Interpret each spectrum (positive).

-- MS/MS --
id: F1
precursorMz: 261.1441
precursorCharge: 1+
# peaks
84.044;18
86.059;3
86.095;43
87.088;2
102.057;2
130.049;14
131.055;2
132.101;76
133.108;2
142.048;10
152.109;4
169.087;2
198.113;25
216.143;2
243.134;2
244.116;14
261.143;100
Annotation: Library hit: gamma-Glutamylleucine; C11H20N2O5; [M+H]+; CC(C)CC(NC(=O)CCC(N)C(=O)O)C(=O)O. No standard was run, so an isomer is possible. Class: Organic acids and derivatives > Carboxylic acids and derivatives. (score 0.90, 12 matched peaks). Observed at 94 s.
Peak formulas, by exact mass: 84.044 C4H6NO+; 86.059 C4H8NO+; 86.095 C5H12N+; 130.049 C5H8NO3+; 132.101 C6H14NO2+; 244.116 C11H18NO5+; 261.143 precursor

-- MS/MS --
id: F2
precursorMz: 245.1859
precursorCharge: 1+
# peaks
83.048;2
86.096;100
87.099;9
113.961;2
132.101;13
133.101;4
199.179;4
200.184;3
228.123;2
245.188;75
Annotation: Leucylleucine, C12H24N2O3, [M+H]+, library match (level 2). SMILES OC(=O)C(CC(C)C)NC(=O)C(N)CC(C)C The isomer H-Leu-Ile-OH (CCC(C)C(NC(=O)C(N)CC(C)C)C(=O)O) fits about as well. Compound class: Carboxylic acids and derivatives. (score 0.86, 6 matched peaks). Observed at 120 s.
Peak formulas, by exact mass: 86.096 C5H12N+; 132.101 C6H14NO2+; 199.179 C11H23N2O+; 245.188 precursor

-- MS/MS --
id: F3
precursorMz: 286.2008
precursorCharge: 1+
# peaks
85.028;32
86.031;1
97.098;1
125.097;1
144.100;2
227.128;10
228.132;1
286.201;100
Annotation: The ion is C15H28NO4+. Class: Fatty Acyls. Observed at 182 s.
Peak formulas, by exact mass: 85.028 C4H5O2+; 227.128 C12H19O4+; 286.201 precursor

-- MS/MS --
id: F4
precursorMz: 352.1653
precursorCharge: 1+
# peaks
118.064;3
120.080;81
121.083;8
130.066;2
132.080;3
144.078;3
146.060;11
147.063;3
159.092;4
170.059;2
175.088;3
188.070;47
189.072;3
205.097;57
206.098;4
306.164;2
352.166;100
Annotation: Putatively H-phe-trp-oh (C20H21N3O3, [M+H]+): NC(Cc1ccccc1)C(=O)NC(Cc1c[nH]c2ccccc12)C(=O)O. (Organic acids and derivatives / Carboxylic acids and derivatives). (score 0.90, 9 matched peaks). Observed at 156 s.
Peak formulas, by exact mass: 120.080 C8H10N+ phenylalanine immonium; 130.066 C9H8N+ indolylmethyl (quinolinium); 146.060 C9H8NO+; 159.092 C10H11N2+ tryptophan immonium; 188.070 C11H10NO2+; 205.097 C11H13N2O2+; 352.166 precursor

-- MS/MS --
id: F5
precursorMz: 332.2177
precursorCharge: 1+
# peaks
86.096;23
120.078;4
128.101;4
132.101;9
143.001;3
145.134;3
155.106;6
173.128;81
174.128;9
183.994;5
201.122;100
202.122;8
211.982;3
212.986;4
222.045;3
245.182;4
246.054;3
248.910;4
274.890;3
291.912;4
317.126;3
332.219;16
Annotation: Ion C15H30N3O5+, likely [M+H]+ of C15H29N3O5; structure open. Class: Carboxylic acids and derivatives. Observed at 137 s.
Peak formulas, by exact mass: 86.096 C5H12N+; 132.101 C6H14NO2+; 155.106 C9H15O2+; 173.128 C8H17N2O2+; 201.122 C9H17N2O3+; 202.122 C13H16NO+; 332.219 precursor
Candidates for C15H29N3O5 [M+H]+, with the chance of each: Ser-Leu-Leu, CC(C)CC(NC(=O)C(CC(C)C)NC(=O)C(N)CO)C(=O)O: 0.23; Ser-Leu-Ile, CCC(C)C(NC(=O)C(CC(C)C)NC(=O)C(N)CO)C(=O)O: 0.09; Ser-Ile-Leu, CCC(C)C(NC(=O)C(N)CO)C(=O)NC(CC(C)C)C(=O)O: 0.07; Ser-Ile-Ile, CCC(C)C(NC(=O)C(NC(=O)C(N)CO)C(C)CC)C(=O)O: 0.05; other: 0.56

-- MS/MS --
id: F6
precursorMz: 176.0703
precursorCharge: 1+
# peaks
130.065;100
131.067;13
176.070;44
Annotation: Ion C10H10NO2+, likely [M+H]+ of C10H9NO2; structure open. Observed at 168 s.
Peak formulas, by exact mass: 130.065 C9H8N+; 176.070 precursor
Candidates for C10H9NO2 [M+H]+, with the chance of each: Indole-3-acetic acid, O=C(O)Cc1c[nH]c2ccccc12: 0.49; other: 0.51

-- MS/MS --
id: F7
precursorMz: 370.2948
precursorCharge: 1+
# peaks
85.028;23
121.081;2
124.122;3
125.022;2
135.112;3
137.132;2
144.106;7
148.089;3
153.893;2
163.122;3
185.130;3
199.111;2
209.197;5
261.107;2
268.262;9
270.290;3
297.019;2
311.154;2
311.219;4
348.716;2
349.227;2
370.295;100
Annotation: The ion is C21H40NO4+. Observed at 375 s.
Peak formulas, by exact mass: 85.028 C4H5O2+; 125.022 C6H5O3+; 137.132 C10H17+; 199.111 C14H15O+; 268.262 C17H34NO+; 370.295 precursor

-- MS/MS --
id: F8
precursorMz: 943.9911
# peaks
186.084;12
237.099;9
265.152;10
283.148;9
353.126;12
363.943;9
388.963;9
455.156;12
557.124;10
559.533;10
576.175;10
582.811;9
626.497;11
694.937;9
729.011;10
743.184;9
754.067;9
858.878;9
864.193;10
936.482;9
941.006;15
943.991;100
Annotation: No annotation. Observed at 125 s.

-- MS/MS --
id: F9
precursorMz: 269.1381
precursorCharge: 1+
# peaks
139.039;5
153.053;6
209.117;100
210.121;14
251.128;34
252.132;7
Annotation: The ion is C14H21O5+. Observed at 342 s.
Peak formulas, by exact mass: 153.053 C8H9O3+; 209.117 C12H17O3+; 251.128 C14H19O4+

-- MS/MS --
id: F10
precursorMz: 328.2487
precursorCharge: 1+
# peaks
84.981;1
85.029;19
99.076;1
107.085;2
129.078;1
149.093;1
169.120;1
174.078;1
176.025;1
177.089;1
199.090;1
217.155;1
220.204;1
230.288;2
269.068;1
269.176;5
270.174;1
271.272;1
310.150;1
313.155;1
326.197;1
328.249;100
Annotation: The ion is C18H34NO4+. Observed at 290 s.
Peak formulas, by exact mass: 85.029 C4H5O2+; 107.085 C8H11+; 220.204 C15H26N+; 328.249 precursor

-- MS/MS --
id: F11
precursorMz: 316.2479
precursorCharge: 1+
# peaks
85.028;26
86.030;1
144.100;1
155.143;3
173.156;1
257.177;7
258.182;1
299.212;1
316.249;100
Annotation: The ion is C17H34NO4+. Class: Fatty Acyls. Observed at 291 s.
Peak formulas, by exact mass: 85.028 C4H5O2+; 155.143 C10H19O+; 316.249 precursor

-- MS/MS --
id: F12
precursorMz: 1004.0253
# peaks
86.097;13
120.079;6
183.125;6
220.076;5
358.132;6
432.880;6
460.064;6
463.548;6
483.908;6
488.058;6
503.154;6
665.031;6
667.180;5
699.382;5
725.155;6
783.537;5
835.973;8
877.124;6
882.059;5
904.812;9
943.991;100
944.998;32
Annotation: Unknown. Observed at 198 s.

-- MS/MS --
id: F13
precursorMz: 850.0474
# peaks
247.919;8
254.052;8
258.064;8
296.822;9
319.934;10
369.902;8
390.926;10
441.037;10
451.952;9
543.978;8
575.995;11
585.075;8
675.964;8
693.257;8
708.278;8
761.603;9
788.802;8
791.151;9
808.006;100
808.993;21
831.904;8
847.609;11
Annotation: Unknown. Observed at 252 s.

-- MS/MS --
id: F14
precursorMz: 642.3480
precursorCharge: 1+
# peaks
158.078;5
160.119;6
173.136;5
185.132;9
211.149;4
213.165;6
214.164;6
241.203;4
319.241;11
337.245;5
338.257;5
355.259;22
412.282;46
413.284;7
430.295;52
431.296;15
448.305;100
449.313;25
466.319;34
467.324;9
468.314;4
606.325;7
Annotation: Ion C32H52NO12+, likely [M+H]+ of C32H51NO12; structure open. Class: Steroids and steroid derivatives. Observed at 252 s.
Peak formulas, by exact mass: 185.132 C14H17+; 319.241 C24H31+; 412.282 C26H38NO3+; 430.295 C26H40NO4+; 448.305 C26H42NO5+; 449.313 C26H43NO5+•; 468.314 C22H46NO9+; 606.325 C32H48NO10+
Candidates for C32H51NO12 [M+H]+, with the chance of each: CC(CCC(=O)NCC(=O)O)C1CCC2C3C(O)CC4CC(OC5OC(C(=O)O)C(O)C(O)C5O)CCC4(C)C3CC(O)C12C: 0.38; CC(CCC(=O)NCC(=O)O)C1CCC2C3CCC4CC(OC5OC(C(=O)O)C(O)C(O)C5O)CC(O)C4(C)C3CC(O)C12C: 0.05; other: 0.57

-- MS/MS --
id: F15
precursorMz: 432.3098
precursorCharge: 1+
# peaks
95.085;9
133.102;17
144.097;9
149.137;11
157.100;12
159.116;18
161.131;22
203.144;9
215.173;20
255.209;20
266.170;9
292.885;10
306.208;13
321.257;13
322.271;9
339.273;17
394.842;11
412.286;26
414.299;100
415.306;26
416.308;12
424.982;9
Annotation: The ion is C26H42NO4+. Observed at 288 s.
Peak formulas, by exact mass: 95.085 C7H11+; 157.100 C12H13+; 159.116 C12H15+; 161.131 C12H17+; 255.209 C19H27+; 321.257 C24H33+; 414.299 C26H40NO3+; 415.306 C26H41NO3+•

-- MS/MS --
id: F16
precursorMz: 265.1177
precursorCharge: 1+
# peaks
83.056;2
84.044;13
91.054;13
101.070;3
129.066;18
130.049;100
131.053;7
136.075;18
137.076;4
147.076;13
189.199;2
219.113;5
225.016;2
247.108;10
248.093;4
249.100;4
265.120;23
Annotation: Level 2: Phenylacetylglutamine | C13H16N2O4 | [M+H]+ | NC(=O)CCC(NC(=O)Cc1ccccc1)C(=O)O. Compound class: Carboxylic acids and derivatives. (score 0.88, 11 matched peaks). Observed at 104 s.
Peak formulas, by exact mass: 84.044 C4H6NO+; 91.054 C7H7+ benzyl/tropylium; 101.070 C4H9N2O+; 129.066 C5H9N2O2+; 130.049 C5H8NO3+; 136.075 C8H10NO+; 147.076 C5H11N2O3+; 219.113 C12H15N2O2+; 247.108 C13H15N2O3+; 265.120 precursor

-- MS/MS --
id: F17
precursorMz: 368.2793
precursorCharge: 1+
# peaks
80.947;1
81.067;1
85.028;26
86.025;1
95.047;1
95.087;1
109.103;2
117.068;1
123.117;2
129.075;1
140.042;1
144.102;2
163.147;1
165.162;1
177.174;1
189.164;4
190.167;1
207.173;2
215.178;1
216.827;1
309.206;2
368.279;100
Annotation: Level 3: CAR 14:2 | C21H37NO4 | [M+H]+. Observed at 348 s.
Peak formulas, by exact mass: 85.028 C4H5O2+; 189.164 C14H21+; 207.173 C14H23O+; 309.206 C18H29O4+; 368.279 precursor

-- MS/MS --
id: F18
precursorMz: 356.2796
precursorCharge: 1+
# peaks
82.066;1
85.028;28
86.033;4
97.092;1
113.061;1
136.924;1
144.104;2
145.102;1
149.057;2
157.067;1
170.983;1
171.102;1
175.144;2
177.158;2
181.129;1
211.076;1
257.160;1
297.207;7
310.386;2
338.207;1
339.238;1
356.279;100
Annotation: The ion is C20H38NO4+. Class: Fatty Acyls. Observed at 347 s.
Peak formulas, by exact mass: 85.028 C4H5O2+; 171.102 C9H15O3+; 356.279 precursor

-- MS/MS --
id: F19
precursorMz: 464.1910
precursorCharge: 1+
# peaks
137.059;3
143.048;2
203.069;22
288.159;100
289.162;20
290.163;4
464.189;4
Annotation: Ion C23H30NO9+, likely [M+H]+ of C23H29NO9; structure open. Class: Organooxygen compounds. Observed at 226 s.
Peak formulas, by exact mass: 203.069 C12H11O3+; 288.159 C17H22NO3+; 464.189 precursor
Candidates for C23H29NO9 [M+H]+, with the chance of each: COc1cc(C=CC=CC(=O)N2CCCCC2)ccc1OC1OC(C(=O)O)C(O)C(O)C1O (in silico): 0.20; other: 0.80

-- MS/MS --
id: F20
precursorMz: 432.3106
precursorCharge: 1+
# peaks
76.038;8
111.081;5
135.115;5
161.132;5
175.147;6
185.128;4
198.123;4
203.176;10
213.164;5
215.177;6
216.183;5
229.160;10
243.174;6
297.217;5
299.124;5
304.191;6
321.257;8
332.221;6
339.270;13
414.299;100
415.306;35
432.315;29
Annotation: The ion is C26H42NO4+. Observed at 340 s.
Peak formulas, by exact mass: 76.038 C2H6NO2+; 111.081 C7H11O+; 161.132 C12H17+; 175.147 C13H19+; 243.174 C17H23O+; 321.257 C24H33+; 332.221 C20H30NO3+; 414.299 C26H40NO3+; 415.306 C26H41NO3+•

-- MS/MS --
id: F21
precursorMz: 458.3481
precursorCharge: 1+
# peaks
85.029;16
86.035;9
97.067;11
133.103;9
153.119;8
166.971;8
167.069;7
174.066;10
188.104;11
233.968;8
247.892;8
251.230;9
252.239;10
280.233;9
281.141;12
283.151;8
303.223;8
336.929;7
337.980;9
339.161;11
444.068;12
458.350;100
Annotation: acylcarnitine; CAR 18:1;O2; C25H47NO6; [M+H]+. Observed at 366 s.
Peak formulas, by exact mass: 174.066 C11H10O2+•; 458.350 precursor

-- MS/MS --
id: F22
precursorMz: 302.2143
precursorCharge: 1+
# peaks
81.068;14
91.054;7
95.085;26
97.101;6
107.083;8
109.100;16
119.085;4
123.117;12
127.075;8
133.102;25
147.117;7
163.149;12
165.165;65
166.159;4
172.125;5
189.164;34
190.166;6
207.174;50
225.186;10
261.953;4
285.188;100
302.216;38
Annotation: The ion is C16H32NO2S+. Observed at 336 s.
Peak formulas, by exact mass: 91.054 C7H7+; 95.085 C7H11+; 97.101 C7H13+; 109.100 C8H13+; 119.085 C9H11+; 123.117 C9H15+; 127.075 C7H11O2+; 147.117 C11H15+; 189.164 C14H21+; 207.174 C14H23O+; 285.188 C16H29O2S+; 302.216 precursor

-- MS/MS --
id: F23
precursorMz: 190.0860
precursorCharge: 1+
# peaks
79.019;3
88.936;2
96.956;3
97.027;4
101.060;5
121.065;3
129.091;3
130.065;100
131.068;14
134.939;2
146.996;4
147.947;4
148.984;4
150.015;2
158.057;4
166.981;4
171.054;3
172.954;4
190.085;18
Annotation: Ion C11H12NO2+, likely [M+H]+ of C11H11NO2; structure open. Observed at 246 s.
Peak formulas, by exact mass: 101.060 C5H9O2+; 130.065 C9H8N+; 190.085 precursor

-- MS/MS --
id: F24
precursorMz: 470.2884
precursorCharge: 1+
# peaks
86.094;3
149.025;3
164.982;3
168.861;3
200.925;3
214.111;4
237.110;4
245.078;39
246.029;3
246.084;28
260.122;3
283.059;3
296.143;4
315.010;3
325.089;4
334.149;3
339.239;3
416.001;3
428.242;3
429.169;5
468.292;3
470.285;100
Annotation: The ion is C26H41NNaO5+. Another ion of the same compound would help confirm this. Observed at 311 s.
Peak formulas, by exact mass: 245.078 C12H14NaO4+; 470.285 precursor

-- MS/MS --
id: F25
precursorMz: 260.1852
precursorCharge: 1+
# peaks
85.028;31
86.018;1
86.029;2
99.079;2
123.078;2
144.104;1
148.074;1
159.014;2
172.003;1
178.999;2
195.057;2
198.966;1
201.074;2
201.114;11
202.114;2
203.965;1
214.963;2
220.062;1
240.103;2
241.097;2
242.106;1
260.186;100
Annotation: The ion is C13H26NO4+. Class: Fatty Acyls. Observed at 143 s.
Peak formulas, by exact mass: 85.028 C4H5O2+; 260.186 precursor

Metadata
Organism or sample type: Homo sapiens
Instrument: maXis 4G
Preparation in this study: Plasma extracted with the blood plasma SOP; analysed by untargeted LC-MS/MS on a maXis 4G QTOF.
Material: blood plasma
Clinical group: liver cirrhosis
Title: Nobel twin study blood plasma
